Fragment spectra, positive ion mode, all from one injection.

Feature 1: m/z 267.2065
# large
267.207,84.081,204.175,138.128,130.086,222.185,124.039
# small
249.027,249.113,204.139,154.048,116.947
C15H27N2O2+; most likely C15H26N2O2 as [M+H]+. No structure assigned. Likely class: Carboxylic acids and derivatives. (p = 0.94). Observed at 2.4 min.
Chance of each structure for C15H26N2O2 [M+H]+: 51% 2-amino-6-(2-pentylpyrrol-1-yl)hexanoic acid, CCCCCc1cccn1CCCCC(N)C(=O)O; 3% CCCC=CCC=CC=NCCCCC(N)C(=O)O (in silico); 46% not listed
Peak assignments: m/z 267.207 C15H27N2O2+ precursor; m/z 222.185 C14H24NO+; m/z 204.175 C14H22N+; m/z 204.139 C13H18NO+; m/z 138.128 C9H16N+; m/z 130.086 C6H12NO2+; m/z 124.039 C6H6NO2+; m/z 84.081 C5H10N+

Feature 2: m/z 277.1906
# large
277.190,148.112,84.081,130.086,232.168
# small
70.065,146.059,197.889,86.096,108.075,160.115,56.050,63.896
The ion is C16H25N2O2+. (p = 0.99). Observed at 0.6 min.
Peak assignments: m/z 277.190 C16H25N2O2+ precursor; m/z 232.168 C15H22NO+; m/z 148.112 C10H14N+; m/z 146.059 C9H8NO+; m/z 130.086 C6H12NO2+; m/z 86.096 C5H12N+; m/z 84.081 C5H10N+; m/z 70.065 C4H8N+; m/z 56.050 C3H6N+

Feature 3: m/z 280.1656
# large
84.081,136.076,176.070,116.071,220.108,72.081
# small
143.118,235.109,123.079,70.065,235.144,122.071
The ion is C14H22N3O3+. (p = 0.95). Observed at 0.6 min.
Peak assignments: m/z 235.144 C13H19N2O2+; m/z 235.109 C12H15N2O3+; m/z 220.108 C11H14N3O2+; m/z 176.070 C10H10NO2+; m/z 143.118 C7H15N2O+; m/z 136.076 C8H10NO+; m/z 122.071 C6H8N3+; m/z 116.071 C5H10NO2+; m/z 84.081 C5H10N+; m/z 72.081 C4H10N+; m/z 70.065 C4H8N+

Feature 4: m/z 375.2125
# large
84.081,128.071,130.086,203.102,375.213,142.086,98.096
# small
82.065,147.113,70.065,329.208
Ion C17H31N2O7+; neutral C17H30N2O7, RDBE 4; structure open. Observed at 0.6 min.
Peak assignments: m/z 375.213 C17H31N2O7+ precursor; m/z 329.208 C16H29N2O5+; m/z 203.102 C8H15N2O4+; m/z 147.113 C6H15N2O2+; m/z 142.086 C7H12NO2+; m/z 130.086 C6H12NO2+; m/z 128.071 C6H10NO2+; m/z 98.096 C6H12N+; m/z 84.081 C5H10N+; m/z 82.065 C5H8N+; m/z 70.065 C4H8N+

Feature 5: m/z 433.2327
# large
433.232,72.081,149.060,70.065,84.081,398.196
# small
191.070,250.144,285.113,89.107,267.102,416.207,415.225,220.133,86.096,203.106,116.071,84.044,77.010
The ion is C23H33N2O6+. (p = 0.99). Observed at 2.4 min.
Peak assignments: m/z 433.232 C23H33N2O6+ precursor; m/z 416.207 C23H30NO6+; m/z 398.196 C23H28NO5+; m/z 285.113 C17H17O4+; m/z 250.144 C14H20NO3+; m/z 220.133 C13H18NO2+; m/z 203.106 C13H15O2+; m/z 191.070 C11H11O3+; m/z 149.060 C9H9O2+; m/z 116.071 C5H10NO2+; m/z 89.107 C4H13N2+; m/z 86.096 C5H12N+; m/z 84.081 C5H10N+; m/z 84.044 C4H6NO+; m/z 72.081 C4H10N+; m/z 70.065 C4H8N+

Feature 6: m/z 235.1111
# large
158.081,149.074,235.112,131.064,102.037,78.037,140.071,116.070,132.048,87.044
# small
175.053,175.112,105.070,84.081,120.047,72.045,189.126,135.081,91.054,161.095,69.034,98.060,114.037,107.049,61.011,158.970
C9H19N2O3S+; most likely C9H18N2O3S as [M+H]+. No structure assigned. (p = 0.93). Observed at 2.5 min.
Chance of each structure for C9H18N2O3S [M+H]+: 13% CC(O)CC(=O)NCCC(=O)NCCS (in silico); 87% not listed
Peak assignments: m/z 235.112 C9H19N2O3S+ precursor; m/z 175.053 C6H11N2O2S+; m/z 158.081 C7H12NO3+; m/z 149.074 C5H13N2OS+; m/z 140.071 C7H10NO2+; m/z 135.081 C9H11O+; m/z 132.048 C5H10NOS+; m/z 131.064 C5H11N2S+; m/z 120.047 C4H10NOS+; m/z 116.070 C5H10NO2+; m/z 114.037 C5H8NS+; m/z 107.049 C7H7O+; m/z 105.070 C8H9+; m/z 102.037 C4H8NS+; m/z 98.060 C5H8NO+; m/z 91.054 C7H7+; m/z 87.044 C4H7O2+; m/z 84.081 C5H10N+; m/z 78.037 C2H8NS+; m/z 72.045 C3H6NO+; m/z 69.034 C4H5O+; m/z 61.011 C2H5S+

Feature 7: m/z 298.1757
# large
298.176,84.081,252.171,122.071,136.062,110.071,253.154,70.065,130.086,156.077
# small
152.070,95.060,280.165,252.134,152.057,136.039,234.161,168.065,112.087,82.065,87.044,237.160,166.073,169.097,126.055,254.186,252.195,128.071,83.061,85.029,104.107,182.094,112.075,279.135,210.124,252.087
C14H24N3O4+; most likely C14H23N3O4 as [M+H]+. No structure assigned. (p = 0.76). Observed at 0.4 min.
Peak assignments: m/z 298.176 C14H24N3O4+ precursor; m/z 280.165 C14H22N3O3+; m/z 254.186 C13H24N3O2+; m/z 253.154 C13H21N2O3+; m/z 252.171 C13H22N3O2+; m/z 252.134 C12H18N3O3+; m/z 237.160 C13H21N2O2+; m/z 234.161 C13H20N3O+; m/z 210.124 C10H16N3O2+; m/z 169.097 C8H13N2O2+; m/z 168.065 C8H10NO3+; m/z 156.077 C6H10N3O2+; m/z 152.070 C8H10NO2+; m/z 136.039 C7H6NO2+; m/z 130.086 C6H12NO2+; m/z 128.071 C6H10NO2+; m/z 126.055 C6H8NO2+; m/z 122.071 C6H8N3+; m/z 112.087 C5H10N3+; m/z 110.071 C5H8N3+; m/z 104.107 C5H14NO+; m/z 95.060 C5H7N2+; m/z 87.044 C4H7O2+; m/z 85.029 C4H5O2+; m/z 84.081 C5H10N+; m/z 83.061 C4H7N2+; m/z 82.065 C5H8N+; m/z 70.065 C4H8N+

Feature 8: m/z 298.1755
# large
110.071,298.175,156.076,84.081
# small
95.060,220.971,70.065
C14H24N3O4+; most likely C14H23N3O4 as [M+H]+. No structure assigned. Likely class: Carboxylic acids and derivatives. (p = 0.71). Observed at 0.9 min.
Peak assignments: m/z 298.175 C14H24N3O4+ precursor; m/z 156.076 C6H10N3O2+; m/z 110.071 C5H8N3+; m/z 95.060 C5H7N2+; m/z 84.081 C5H10N+; m/z 70.065 C4H8N+

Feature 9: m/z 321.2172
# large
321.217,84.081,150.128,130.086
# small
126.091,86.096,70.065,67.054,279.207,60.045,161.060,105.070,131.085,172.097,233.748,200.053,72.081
Best ion formula, uncertain: C18H29N2O3+. This ion alone may not settle the call. (p = 0.73). Observed at 2.7 min.
Peak assignments: m/z 321.217 C18H29N2O3+ precursor; m/z 279.207 C16H27N2O2+; m/z 172.097 C8H14NO3+; m/z 161.060 C10H9O2+; m/z 150.128 C10H16N+; m/z 131.085 C10H11+; m/z 130.086 C6H12NO2+; m/z 126.091 C7H12NO+; m/z 105.070 C8H9+; m/z 86.096 C5H12N+; m/z 84.081 C5H10N+; m/z 72.081 C4H10N+; m/z 70.065 C4H8N+; m/z 67.054 C5H7+; m/z 60.045 C2H6NO+

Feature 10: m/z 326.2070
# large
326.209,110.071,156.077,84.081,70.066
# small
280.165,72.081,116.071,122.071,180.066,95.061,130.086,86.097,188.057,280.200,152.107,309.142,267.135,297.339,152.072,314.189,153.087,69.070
C16H28N3O4+; most likely C16H27N3O4 as [M+H]+. No structure assigned. (p = 0.85). Observed at 0.5 min.
Chance of each structure for C16H27N3O4 [M+H]+: 9% O=C(CCCCCCCCCO)NC(Cc1cnc[nH]1)C(=O)O (in silico); 3% Leu-Pro-Pro, CC(C)CC(N)C(=O)N1CCCC1C(=O)N1CCCC1C(=O)O; 88% not listed
Peak assignments: m/z 326.209 C16H28N3O4+ precursor; m/z 280.165 C14H22N3O3+; m/z 180.066 C9H10NO3+; m/z 156.077 C6H10N3O2+; m/z 153.087 C4H13N2O4+; m/z 152.107 C9H14NO+; m/z 130.086 C6H12NO2+; m/z 122.071 C6H8N3+; m/z 116.071 C5H10NO2+; m/z 110.071 C5H8N3+; m/z 95.061 C5H7N2+; m/z 86.097 C5H12N+; m/z 84.081 C5H10N+; m/z 72.081 C4H10N+; m/z 70.066 C4H8N+; m/z 69.070 C5H9+

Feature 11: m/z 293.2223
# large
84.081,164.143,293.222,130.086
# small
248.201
The ion is C17H29N2O2+. Likely class: Carboxylic acids and derivatives. (p = 0.95). Observed at 2.7 min.
Peak assignments: m/z 293.222 C17H29N2O2+ precursor; m/z 248.201 C16H26NO+; m/z 164.143 C11H18N+; m/z 130.086 C6H12NO2+; m/z 84.081 C5H10N+

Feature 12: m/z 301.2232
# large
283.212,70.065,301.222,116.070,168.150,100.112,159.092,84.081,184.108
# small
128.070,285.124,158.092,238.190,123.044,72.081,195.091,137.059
Formula only (level 4): C14H28N4O3, [M+H]+. Observed at 2.5 min.
Peak assignments: m/z 301.222 C14H29N4O3+ precursor; m/z 283.212 C14H27N4O2+; m/z 238.190 C13H24N3O+; m/z 184.108 C8H14N3O2+; m/z 168.150 C9H18N3+; m/z 159.092 C10H11N2+; m/z 158.092 C6H12N3O2+; m/z 137.059 C8H9O2+; m/z 128.070 C6H10NO2+; m/z 123.044 C7H7O2+; m/z 116.070 C5H10NO2+; m/z 100.112 C6H14N+; m/z 84.081 C5H10N+; m/z 72.081 C4H10N+; m/z 70.065 C4H8N+

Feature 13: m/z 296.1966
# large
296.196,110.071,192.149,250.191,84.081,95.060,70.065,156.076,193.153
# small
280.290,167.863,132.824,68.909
C15H26N3O3+; most likely C15H25N3O3 as [M+H]+. No structure assigned. (p = 0.95). Observed at 2.1 min.
Chance of each structure for C15H25N3O3 [M+H]+: 8% 3-(1H-imidazol-5-yl)-2-(nonanoylamino)propanoic acid, CCCCCCCCC(=O)NC(Cc1cnc[nH]1)C(=O)O (in silico); 4% CC(C)CCCCCC(=O)NC(Cc1cnc[nH]1)C(=O)O (in silico); 3% His-C9:0, CCCCCCCCC(=O)NC(Cc1ncc[nH]1)C(=O)O; 85% not listed
Peak assignments: m/z 296.196 C15H26N3O3+ precursor; m/z 250.191 C14H24N3O+; m/z 192.149 C11H18N3+; m/z 156.076 C6H10N3O2+; m/z 110.071 C5H8N3+; m/z 95.060 C5H7N2+; m/z 84.081 C5H10N+; m/z 70.065 C4H8N+

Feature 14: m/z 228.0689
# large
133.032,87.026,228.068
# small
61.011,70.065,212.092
Best ion formula, uncertain: C10H14NO3S+. (p = 0.70). Observed at 0.6 min.
Chance of each structure for C10H14NO3S [M]+: 17% CSCCC(C(=O)O)[n+]1cccc(O)c1 (in silico); 83% not listed
Peak assignments: m/z 228.068 C10H14NO3S+ precursor; m/z 133.032 C5H9O2S+; m/z 87.026 C4H7S+; m/z 70.065 C4H8N+; m/z 61.011 C2H5S+

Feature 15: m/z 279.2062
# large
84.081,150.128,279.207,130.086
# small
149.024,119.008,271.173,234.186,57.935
The ion is C16H27N2O2+. Likely class: Carboxylic acids and derivatives. (p = 0.99). Observed at 0.9 min.
Peak assignments: m/z 279.207 C16H27N2O2+ precursor; m/z 150.128 C10H16N+; m/z 130.086 C6H12NO2+; m/z 84.081 C5H10N+

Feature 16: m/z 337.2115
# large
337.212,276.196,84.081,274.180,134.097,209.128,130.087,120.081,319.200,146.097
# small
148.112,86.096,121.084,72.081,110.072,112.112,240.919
The ion is C18H29N2O4+. Likely class: Carboxylic acids and derivatives. (p = 0.99). Observed at 2.5 min.
Peak assignments: m/z 337.212 C18H29N2O4+ precursor; m/z 319.200 C18H27N2O3+; m/z 276.196 C17H26NO2+; m/z 274.180 C17H24NO2+; m/z 209.128 C11H17N2O2+; m/z 148.112 C10H14N+; m/z 146.097 C10H12N+; m/z 134.097 C9H12N+; m/z 130.087 C6H12NO2+; m/z 120.081 C8H10N+; m/z 112.112 C7H14N+; m/z 86.096 C5H12N+; m/z 84.081 C5H10N+; m/z 72.081 C4H10N+

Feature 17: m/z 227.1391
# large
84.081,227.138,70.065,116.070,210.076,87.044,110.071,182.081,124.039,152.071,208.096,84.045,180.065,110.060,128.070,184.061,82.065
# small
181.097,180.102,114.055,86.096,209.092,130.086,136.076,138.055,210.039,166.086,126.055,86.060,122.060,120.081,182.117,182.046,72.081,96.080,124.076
Best ion formula, uncertain: C11H19N2O3+. Likely class: Carboxylic acids and derivatives. (p = 0.80). Observed at 0.5 min.
Peak assignments: m/z 227.138 C11H19N2O3+ precursor; m/z 182.117 C10H16NO2+; m/z 182.081 C9H12NO3+; m/z 181.097 C9H13N2O2+; m/z 180.102 C10H14NO2+; m/z 166.086 C9H12NO2+; m/z 152.071 C8H10NO2+; m/z 138.055 C7H8NO2+; m/z 136.076 C8H10NO+; m/z 130.086 C6H12NO2+; m/z 128.070 C6H10NO2+; m/z 126.055 C6H8NO2+; m/z 124.076 C7H10NO+; m/z 124.039 C6H6NO2+; m/z 122.060 C7H8NO+; m/z 120.081 C8H10N+; m/z 116.070 C5H10NO2+; m/z 114.055 C5H8NO2+; m/z 110.060 C6H8NO+; m/z 96.080 C6H10N+; m/z 87.044 C4H7O2+; m/z 86.096 C5H12N+; m/z 86.060 C4H8NO+; m/z 84.081 C5H10N+; m/z 84.045 C4H6NO+; m/z 82.065 C5H8N+; m/z 72.081 C4H10N+; m/z 70.065 C4H8N+

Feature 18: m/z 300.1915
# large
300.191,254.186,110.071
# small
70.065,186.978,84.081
The ion is C14H26N3O4+. (p = 0.99). Observed at 1.0 min.
Peak assignments: m/z 300.191 C14H26N3O4+ precursor; m/z 254.186 C13H24N3O2+; m/z 110.071 C5H8N3+; m/z 84.081 C5H10N+; m/z 70.065 C4H8N+

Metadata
Organism or sample type: Mus musculus
Instrument: Q Exactive
This injection: extract: methanol-water (1:1); treatment: MV; strain: C57BL/6N; sleep: sleep deprivation; latitude and longitude as deposited: 42.06 N, 87.67 W; material: stool; method: C18 reverse phase, positive mode, Q Exactive; time: post stress
Data set: ONR Primary - Stool
Keywords: sleep, GNPS, ONR, Stool, Metabolomics
